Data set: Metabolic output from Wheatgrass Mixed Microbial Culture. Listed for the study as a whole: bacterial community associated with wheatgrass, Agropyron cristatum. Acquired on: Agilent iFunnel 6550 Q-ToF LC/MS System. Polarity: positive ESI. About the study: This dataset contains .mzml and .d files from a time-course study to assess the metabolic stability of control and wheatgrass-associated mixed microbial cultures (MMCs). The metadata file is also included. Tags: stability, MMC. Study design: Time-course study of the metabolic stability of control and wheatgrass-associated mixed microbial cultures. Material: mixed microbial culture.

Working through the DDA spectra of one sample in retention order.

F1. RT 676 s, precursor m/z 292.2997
110.0962 334 C7H12N+
97.0858 86
96.0807 912 C6H10N+
84.0803 110 C5H10N+
83.0728 431
82.0652 999 C5H8N+
69.0696 67 C5H9+
68.0492 295 C4H6N+
67.0538 93 C5H7+
55.0539 306 C4H7+
-> Ion C20H38N+, likely [M+H]+ of C20H37N; structure open. Confidence 0.95.
Chance of each structure for C20H37N [M+H]+: CCCCCCC=CCCCCCCCC1CCN=C1C (in silico), p=0.10 | something else, p=0.90

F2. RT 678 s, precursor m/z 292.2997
110.0963 354 C7H12N+
97.0860 95
96.0809 991 C6H10N+
84.0806 109 C5H10N+
83.0730 475
82.0652 999 C5H8N+
69.0698 63 C5H9+
68.0492 300 C4H6N+
67.0540 106 C5H7+
55.0538 303 C4H7+
-> Ion C20H38N+, likely [M+H]+ of C20H37N; structure open. Confidence 0.95.
Chance of each structure for C20H37N [M+H]+: CCCCCCC=CCCCCCCCC1CCN=C1C (in silico), p=0.10 | something else, p=0.90

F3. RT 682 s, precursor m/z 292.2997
110.0962 356 C7H12N+
97.0855 100
96.0809 993 C6H10N+
84.0804 120 C5H10N+
83.0729 463
82.0653 999 C5H8N+
69.0698 74 C5H9+
68.0493 347 C4H6N+
67.0540 93 C5H7+
55.0539 381 C4H7+
-> Ion C20H38N+, likely [M+H]+ of C20H37N; structure open. Confidence 0.95.
Chance of each structure for C20H37N [M+H]+: CCCCCCC=CCCCCCCCC1CCN=C1C (in silico), p=0.10 | something else, p=0.90

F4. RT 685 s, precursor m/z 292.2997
110.0964 335 C7H12N+
97.0854 96
96.0808 986 C6H10N+
84.0802 104 C5H10N+
83.0728 448
82.0652 999 C5H8N+
69.0698 72 C5H9+
68.0492 282 C4H6N+
67.0538 62 C5H7+
55.0539 342 C4H7+
-> Ion C20H38N+, likely [M+H]+ of C20H37N; structure open. Confidence 0.95.
Chance of each structure for C20H37N [M+H]+: CCCCCCC=CCCCCCCCC1CCN=C1C (in silico), p=0.10 | something else, p=0.90

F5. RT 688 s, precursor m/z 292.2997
110.0962 353 C7H12N+
97.0857 75
96.0808 880 C6H10N+
84.0802 107 C5H10N+
83.0729 445
82.0652 999 C5H8N+
69.0700 89 C5H9+
68.0492 330 C4H6N+
67.0541 83 C5H7+
55.0539 309 C4H7+
-> Ion C20H38N+, likely [M+H]+ of C20H37N; structure open. Confidence 0.95.
Chance of each structure for C20H37N [M+H]+: CCCCCCC=CCCCCCCCC1CCN=C1C (in silico), p=0.10 | something else, p=0.90

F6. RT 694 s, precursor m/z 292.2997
110.0962 368 C7H12N+
97.0856 77
96.0809 820 C6H10N+
84.0803 101 C5H10N+
83.0729 482
82.0652 999 C5H8N+
69.0698 77 C5H9+
68.0493 318 C4H6N+
67.0539 90 C5H7+
55.0538 348 C4H7+
-> Ion C20H38N+, likely [M+H]+ of C20H37N; structure open. Confidence 0.95.
Chance of each structure for C20H37N [M+H]+: CCCCCCC=CCCCCCCCC1CCN=C1C (in silico), p=0.10 | something else, p=0.90

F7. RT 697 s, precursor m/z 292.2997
110.0963 399 C7H12N+
97.0856 63
96.0807 999 C6H10N+
84.0797 84 C5H10N+
83.0730 490
82.0652 904 C5H8N+
69.0697 66 C5H9+
68.0492 296 C4H6N+
67.0536 74 C5H7+
55.0539 338 C4H7+
-> Ion C20H38N+, likely [M+H]+ of C20H37N; structure open. Confidence 0.95.
Chance of each structure for C20H37N [M+H]+: CCCCCCC=CCCCCCCCC1CCN=C1C (in silico), p=0.10 | something else, p=0.90

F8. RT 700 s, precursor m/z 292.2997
110.0964 300 C7H12N+
97.0859 69
96.0809 999 C6H10N+
84.0797 92 C5H10N+
83.0729 476
82.0652 907 C5H8N+
81.0698 83 C6H9+
69.0701 80 C5H9+
68.0491 285 C4H6N+
55.0540 338 C4H7+
-> Ion C20H38N+, likely [M+H]+ of C20H37N; structure open. Confidence 0.95.
Chance of each structure for C20H37N [M+H]+: CCCCCCC=CCCCCCCCC1CCN=C1C (in silico), p=0.10 | something else, p=0.90

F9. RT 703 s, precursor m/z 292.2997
110.0961 287 C7H12N+
97.0865 85
96.0807 957 C6H10N+
84.0800 106 C5H10N+
83.0728 453
82.0651 999 C5H8N+
69.0701 92 C5H9+
68.0492 296 C4H6N+
67.0535 98 C5H7+
55.0537 290 C4H7+
-> Ion C20H38N+, likely [M+H]+ of C20H37N; structure open. Confidence 0.95.
Chance of each structure for C20H37N [M+H]+: CCCCCCC=CCCCCCCCC1CCN=C1C (in silico), p=0.10 | something else, p=0.90

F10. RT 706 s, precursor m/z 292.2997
110.0962 320 C7H12N+
97.0839 91
96.0809 942 C6H10N+
84.0798 79 C5H10N+
83.0727 469
82.0651 999 C5H8N+
69.0702 155 C5H9+
68.0495 310 C4H6N+
67.0539 97 C5H7+
55.0538 355 C4H7+
-> Ion C20H38N+, likely [M+H]+ of C20H37N; structure open. Confidence 0.95.
Chance of each structure for C20H37N [M+H]+: CCCCCCC=CCCCCCCCC1CCN=C1C (in silico), p=0.10 | something else, p=0.90

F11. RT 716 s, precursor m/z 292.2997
110.0965 325 C7H12N+
97.0849 138
96.0808 999 C6H10N+
84.0813 127 C5H10N+
83.0727 429
82.0653 914 C5H8N+
69.0698 88 C5H9+
68.0492 473 C4H6N+
67.0536 87 C5H7+
55.0538 288 C4H7+
-> Ion C20H38N+, likely [M+H]+ of C20H37N; structure open. Confidence 0.94.
Chance of each structure for C20H37N [M+H]+: CCCCCCC=CCCCCCCCC1CCN=C1C (in silico), p=0.10 | something else, p=0.90

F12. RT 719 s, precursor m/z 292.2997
110.0960 292 C7H12N+
97.0850 89
96.0807 999 C6H10N+
84.0807 136 C5H10N+
83.0724 423
82.0651 993 C5H8N+
68.0488 207 C4H6N+
67.0539 111 C5H7+
67.0411 90
55.0538 375 C4H7+
-> Ion C20H38N+, likely [M+H]+ of C20H37N; structure open. Confidence 0.94.
Chance of each structure for C20H37N [M+H]+: CCCCCCC=CCCCCCCCC1CCN=C1C (in silico), p=0.10 | something else, p=0.90

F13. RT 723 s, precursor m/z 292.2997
124.1111 103 C8H14N+
110.0958 354 C7H12N+
96.0807 999 C6H10N+
84.0803 108 C5H10N+
83.0726 420
82.0651 944 C5H8N+
81.0699 106 C6H9+
68.0490 418 C4H6N+
67.0537 120 C5H7+
55.0537 381 C4H7+
-> Ion C20H38N+, likely [M+H]+ of C20H37N; structure open. Confidence 0.94.
Chance of each structure for C20H37N [M+H]+: CCCCCCC=CCCCCCCCC1CCN=C1C (in silico), p=0.10 | something else, p=0.90

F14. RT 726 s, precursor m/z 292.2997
110.0959 370 C7H12N+
96.0808 785 C6H10N+
84.0803 153 C5H10N+
83.0730 452
82.0652 999 C5H8N+
81.0698 114 C6H9+
68.0494 329 C4H6N+
67.0537 142 C5H7+
65.0388 84 C5H5+
55.0540 338 C4H7+
-> Ion C20H38N+, likely [M+H]+ of C20H37N; structure open. Confidence 0.94.
Chance of each structure for C20H37N [M+H]+: CCCCCCC=CCCCCCCCC1CCN=C1C (in silico), p=0.10 | something else, p=0.90

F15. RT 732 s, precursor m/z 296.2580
169.0635 189
93.0715 304
84.0798 231 C5H10N+
82.0651 182 C5H8N+
67.0534 360 C5H7+
65.0384 286 C5H5+
60.0444 999 C2H6NO+
57.0689 468 C4H9+
55.0533 777 C4H7+
55.0171 387 C3H3O+
-> Ion formula C18H34NO2+; adduct and structure open. Confidence 0.98.

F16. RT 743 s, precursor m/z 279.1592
150.0260 32
149.0230 291 C8H5O3+
122.0328 36
121.0288 358 C7H5O2+
94.0368 35
93.0335 439 C6H5O+
66.0417 66
65.0386 999 C5H5+
57.0693 49 C4H9+
-> Ion C16H23O4+, likely [M+H]+ of C16H22O4; structure open. Confidence 0.99.
Chance of each structure for C16H22O4 [M+H]+: Dibutyl phthalate, CCCCOC(=O)c1ccccc1C(=O)OCCCC, p=0.30 | Diisobutyl phthalate, CC(C)COC(=O)c1ccccc1C(=O)OCC(C)C, p=0.10 | Octyl hydrogen phthalate, CCCCCCCCOC(=O)c1ccccc1C(=O)O, p=0.08 | Butyl isobutyl phthalate, CCCCOC(=O)c1ccccc1C(=O)OCC(C)C, p=0.03 | something else, p=0.49

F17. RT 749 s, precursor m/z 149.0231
149.0237 41 precursor
102.0333 56
77.0386 58 C6H5+ loss of C2O3
74.0140 122
66.0415 102
65.0385 999 C5H5+ loss of C3O3
64.0292 43
63.0220 69 C5H3+ loss of C3H2O3
53.0016 213 C3HO+ loss of C5H4O2
51.0227 112 C4H3+ loss of C4H2O3
-> Ion formula C8H5O3+; adduct and structure open. Confidence 1.00.

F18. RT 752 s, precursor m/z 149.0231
123.1007 38
77.0372 51
75.0222 45
66.0409 61
65.0386 999 C5H5+ loss of C3O3
63.0237 166 C5H3+ loss of C3H2O3
55.0172 57
53.0015 140 C3HO+ loss of C5H4O2
51.0225 208 C4H3+ loss of C4H2O3
50.0149 69
-> Ion formula C8H5O3+; adduct and structure open. Confidence 1.00.

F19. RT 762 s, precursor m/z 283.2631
93.0691 52 C7H9+
91.0544 46 C7H7+
81.0700 80 C6H9+
79.0543 97 C6H7+
77.0385 52 C6H5+
69.0699 279 C5H9+
67.0539 176 C5H7+
57.0694 269 C4H9+
56.0572 63
55.0539 999 C4H7+
-> Ion formula C18H35O2+; adduct and structure open. Confidence 1.00.

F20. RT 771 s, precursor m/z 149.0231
106.0639 116
77.0384 262 C6H5+ loss of C2O3
74.0154 91
65.0385 999 C5H5+ loss of C3O3
61.0062 142
57.9344 239
54.0454 112
53.0365 111
53.0020 311 C3HO+ loss of C5H4O2
51.0224 146 C4H3+ loss of C4H2O3
-> Ion formula C8H5O3+; adduct and structure open. Confidence 0.98.

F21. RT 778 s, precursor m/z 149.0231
100.0096 171
80.9911 179
75.0221 118
65.0385 999 C5H5+ loss of C3O3
60.9951 108
57.9334 232
53.0017 518 C3HO+ loss of C5H4O2
52.0261 132
51.0224 194 C4H3+ loss of C4H2O3
50.0140 113
-> Ion formula C8H5O3+; adduct and structure open. Confidence 0.95.

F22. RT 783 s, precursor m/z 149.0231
110.0189 119
102.1251 97
102.0357 176
66.0410 138
65.0386 999 C5H5+ loss of C3O3
60.9877 92
57.9342 143
55.0171 103
51.0226 519 C4H3+ loss of C4H2O3
50.0147 109 C4H2+•
-> Ion formula C8H5O3+; adduct and structure open. Confidence 1.00.

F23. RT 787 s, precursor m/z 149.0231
81.0572 147
78.0424 113
76.0286 160
74.0149 147
66.0117 130
65.0381 999 C5H5+ loss of C3O3
63.0234 114 C5H3+ loss of C3H2O3
57.9340 247
53.0020 141 C3HO+ loss of C5H4O2
51.0223 272 C4H3+ loss of C4H2O3
-> Ion formula C8H5O3+; adduct and structure open. Confidence 0.96.

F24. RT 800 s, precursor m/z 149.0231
116.0490 78
107.0715 77
78.0408 68
77.0386 304 C6H5+ loss of C2O3
74.0145 114
70.0099 73
65.0385 999 C5H5+ loss of C3O3
63.0241 83
57.9337 280
51.0223 317 C4H3+ loss of C4H2O3
-> Ion formula C8H5O3+; adduct and structure open. Confidence 0.97.

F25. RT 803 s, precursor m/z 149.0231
106.0655 111
77.0384 205 C6H5+ loss of C2O3
74.0133 153
66.0452 100
65.0386 999 C5H5+ loss of C3O3
63.0212 90
57.9335 190
55.9344 111
53.0009 105
50.0142 192 C4H2+•
-> Ion formula C8H5O3+; adduct and structure open. Confidence 0.98.

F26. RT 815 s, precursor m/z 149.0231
79.0531 68
78.0421 110
77.0385 329 C6H5+ loss of C2O3
75.0201 70
74.0136 179
65.0389 999 C5H5+ loss of C3O3
57.9339 409
53.0014 85 C3HO+ loss of C5H4O2
51.0229 146 C4H3+ loss of C4H2O3
50.0139 76
-> Ion formula C8H5O3+; adduct and structure open. Confidence 0.99.

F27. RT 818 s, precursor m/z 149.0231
75.0222 387
74.0140 186
65.0387 999 C5H5+ loss of C3O3
63.0216 186
59.9292 160
57.9348 166
55.9340 156
54.0209 137
52.0257 103
51.0226 305 C4H3+ loss of C4H2O3
-> Ion formula C8H5O3+; adduct and structure open. Confidence 0.98.

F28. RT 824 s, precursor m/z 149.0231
93.0541 130
83.9381 134
79.9488 63
77.0372 132
65.0382 999 C5H5+ loss of C3O3
64.0287 61
57.9343 161
55.0530 122
52.0263 101
51.0203 71
-> Ion formula C8H5O3+; adduct and structure open. Confidence 0.97.

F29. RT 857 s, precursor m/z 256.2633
241.1595 196
115.0542 200
105.0687 127
91.0541 180
69.0695 234 C5H9+
67.0536 180 C5H7+
57.0694 999 C4H9+
57.0326 255 C3H5O+
55.0542 471 C4H7+
55.0173 177 C3H3O+
-> Ion formula C16H34NO+; adduct and structure open. Confidence 1.00.

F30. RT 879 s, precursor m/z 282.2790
95.0850 39
91.0538 49 C7H7+
81.0697 82 C6H9+
79.0541 100 C6H7+
69.0698 261 C5H9+
67.0539 129 C5H7+
57.0694 287 C4H9+
56.0571 51
55.0538 999 C4H7+
55.0172 61 C3H3O+
-> Ion formula C18H36NO+; adduct and structure open. Confidence 1.00.

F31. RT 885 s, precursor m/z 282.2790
93.0695 41 C7H9+
83.0854 40
81.0700 53 C6H9+
79.0540 88 C6H7+
69.0698 272 C5H9+
67.0539 107 C5H7+
57.0695 344 C4H9+
56.0570 62
55.0538 999 C4H7+
55.0175 105 C3H3O+
-> Ion formula C18H36NO+; adduct and structure open. Confidence 1.00.

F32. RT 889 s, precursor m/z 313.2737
95.0848 60 C7H11+
81.0699 131 C6H9+
79.0541 43 C6H7+
71.0853 92 C5H11+
69.0701 114 C5H9+
67.0538 182 C5H7+
58.0736 42
57.0694 999 C4H9+
57.0331 409 C3H5O+
55.0539 336 C4H7+
-> Ion formula C19H37O3+; adduct and structure open. Confidence 1.00.

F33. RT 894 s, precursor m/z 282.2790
81.0693 55 C6H9+
79.0541 84 C6H7+
77.0382 35
72.0439 37
69.0696 256 C5H9+
67.0538 108 C5H7+
57.0695 237 C4H9+
56.0570 35
55.0539 999 C4H7+
55.0175 98 C3H3O+
-> Ion formula C18H36NO+; adduct and structure open. Class: Fatty Acyls. Confidence 1.00.

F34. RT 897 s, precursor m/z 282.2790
93.0705 48 C7H9+
91.0531 42 C7H7+
83.0860 46 C6H11+
81.0697 65 C6H9+
79.0538 66 C6H7+
69.0700 394 C5H9+
67.0537 105 C5H7+
57.0697 300 C4H9+
55.0538 999 C4H7+
55.0174 102 C3H3O+
-> Ion formula C18H36NO+; adduct and structure open. Confidence 1.00.

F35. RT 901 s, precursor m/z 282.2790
91.0534 87 C7H7+
81.0696 53 C6H9+
79.0540 177 C6H7+
77.0381 85 C6H5+
72.0430 65
69.0699 482 C5H9+
67.0542 190 C5H7+
57.0694 423 C4H9+
56.0570 67
55.0539 999 C4H7+
-> Ion formula C18H36NO+; adduct and structure open. Confidence 1.00.

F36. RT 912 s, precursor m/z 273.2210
131.0851 372 C10H11+
105.0697 559 C8H9+
97.0647 942 C6H9O+
93.0694 439 C7H9+
91.0540 794 C7H7+
79.0541 591 C6H7+
77.0386 429 C6H5+
69.0699 522 C5H9+
67.0538 475 C5H7+
55.0537 999 C4H7+
-> Ion C19H29O+, likely [M+H]+ of C19H28O; structure open. Confidence 0.96.
